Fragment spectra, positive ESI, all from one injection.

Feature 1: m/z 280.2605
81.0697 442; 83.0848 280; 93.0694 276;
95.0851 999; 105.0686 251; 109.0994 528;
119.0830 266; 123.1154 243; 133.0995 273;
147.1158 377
Composition C18H34NO+; not identified further. It comes off at 7.5 min.
Peak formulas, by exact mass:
- 147.1158: C11H15+
- 133.0995: C10H13+
- 123.1154: C9H15+
- 109.0994: C8H13+
- 105.0686: C8H9+
- 95.0851: C7H11+
- 93.0694: C7H9+
- 83.0848: C6H11+
- 81.0697: C6H9+

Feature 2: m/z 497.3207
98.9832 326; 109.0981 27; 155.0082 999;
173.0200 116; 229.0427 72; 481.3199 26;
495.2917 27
[M+H]+ of LPG O-18:1, C24H49O8P. It comes off at 7.7 min.
Peak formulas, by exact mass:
- 173.0200: C3H10O6P+
- 155.0082: C3H8O5P+
- 98.9832: H4O4P+

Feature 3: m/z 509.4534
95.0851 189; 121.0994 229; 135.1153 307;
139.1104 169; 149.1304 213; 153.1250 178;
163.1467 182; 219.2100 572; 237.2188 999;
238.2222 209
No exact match. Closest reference: *OC(CC=CCCCCCCCC(=O)O)CCCCCC with * = one 16:1 acyl chain ([M+H]+ 535.4721), shifted by -26.0157 (-C2H2). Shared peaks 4, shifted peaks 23. That gives C32H60O4 ([M+H]+). Treat the relationship as a lead only. It comes off at 7.9 min.
Peak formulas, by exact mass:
- 237.2188: C16H29O+
- 219.2100: C16H27+
- 163.1467: C12H19+
- 153.1250: C10H17O+
- 149.1304: C11H17+
- 139.1104: C9H15O+
- 135.1153: C10H15+
- 121.0994: C9H13+

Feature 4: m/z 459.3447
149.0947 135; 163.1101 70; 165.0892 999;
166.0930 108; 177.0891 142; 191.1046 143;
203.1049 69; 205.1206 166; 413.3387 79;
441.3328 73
Composition C29H47O4+; not identified further. It comes off at 8.1 min.
Peak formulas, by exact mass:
- 441.3328: C29H45O3+
- 413.3387: C28H45O2+
- 205.1206: C13H17O2+
- 203.1049: C13H15O2+
- 191.1046: C12H15O2+
- 177.0891: C11H13O2+
- 165.0892: C10H13O2+
- 163.1101: C11H15O+
- 149.0947: C10H13O+

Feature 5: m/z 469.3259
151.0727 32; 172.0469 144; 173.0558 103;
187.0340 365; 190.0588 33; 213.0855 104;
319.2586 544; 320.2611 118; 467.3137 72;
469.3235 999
Not annotated. It comes off at 8.4 min.

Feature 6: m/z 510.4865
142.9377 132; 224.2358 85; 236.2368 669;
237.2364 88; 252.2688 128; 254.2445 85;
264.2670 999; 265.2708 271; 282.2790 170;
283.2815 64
ceramide; Cer 32:1;O2; C32H63NO3; [M+H]+. It comes off at 10.3 min.
Peak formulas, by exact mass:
- 282.2790: C18H36NO+
- 264.2670: C18H34N+
- 254.2445: C16H32NO+
- 252.2688: C17H34N+
- 236.2368: C16H30N+
- 224.2358: C15H30N+

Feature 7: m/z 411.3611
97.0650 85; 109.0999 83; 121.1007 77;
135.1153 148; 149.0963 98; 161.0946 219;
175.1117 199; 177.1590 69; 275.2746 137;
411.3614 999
Tentative composition C29H47O+. Class: Steroids and steroid derivatives. It comes off at 10.6 min.
Peak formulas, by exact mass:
- 411.3614: precursor
- 275.2746: C20H35+
- 175.1117: C12H15O+
- 161.0946: C11H13O+
- 149.0963: C10H13O+
- 135.1153: C10H15+
- 121.1007: C9H13+
- 109.0999: C8H13+
- 97.0650: C6H9O+
Possible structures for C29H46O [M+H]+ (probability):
- Stigmasta-4,6-dien-3-one, CCC(CCC(C)C1CCC2C3C=CC4=CC(=O)CCC4(C)C3CCC12C)C(C)C 25%
- Stigmasta-3,5-dien-7-one, CCC(CCC(C)C1CCC2C3C(=O)C=C4C=CCCC4(C)C3CCC12C)C(C)C 4%
- CC1=C2C=CC3C(CCC4(C)C(C(C)CCC(C)C(C)C)CCC34)C2(C)CCC1=O 3%
- other 68%

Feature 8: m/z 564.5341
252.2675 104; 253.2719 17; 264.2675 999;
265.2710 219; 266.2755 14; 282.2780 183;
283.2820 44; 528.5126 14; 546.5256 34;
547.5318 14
Fragments are those of a ceramide. Mass fits Cer 18:1;O2/18:1, C36H69NO3, as [M+H]+. Double-bond positions are not determined. It comes off at 10.9 min.
Peak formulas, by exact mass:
- 282.2780: C18H36NO+
- 264.2675: C18H34N+
- 252.2675: C17H34N+

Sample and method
Organism: Mus musculus
MS platform: impact
Study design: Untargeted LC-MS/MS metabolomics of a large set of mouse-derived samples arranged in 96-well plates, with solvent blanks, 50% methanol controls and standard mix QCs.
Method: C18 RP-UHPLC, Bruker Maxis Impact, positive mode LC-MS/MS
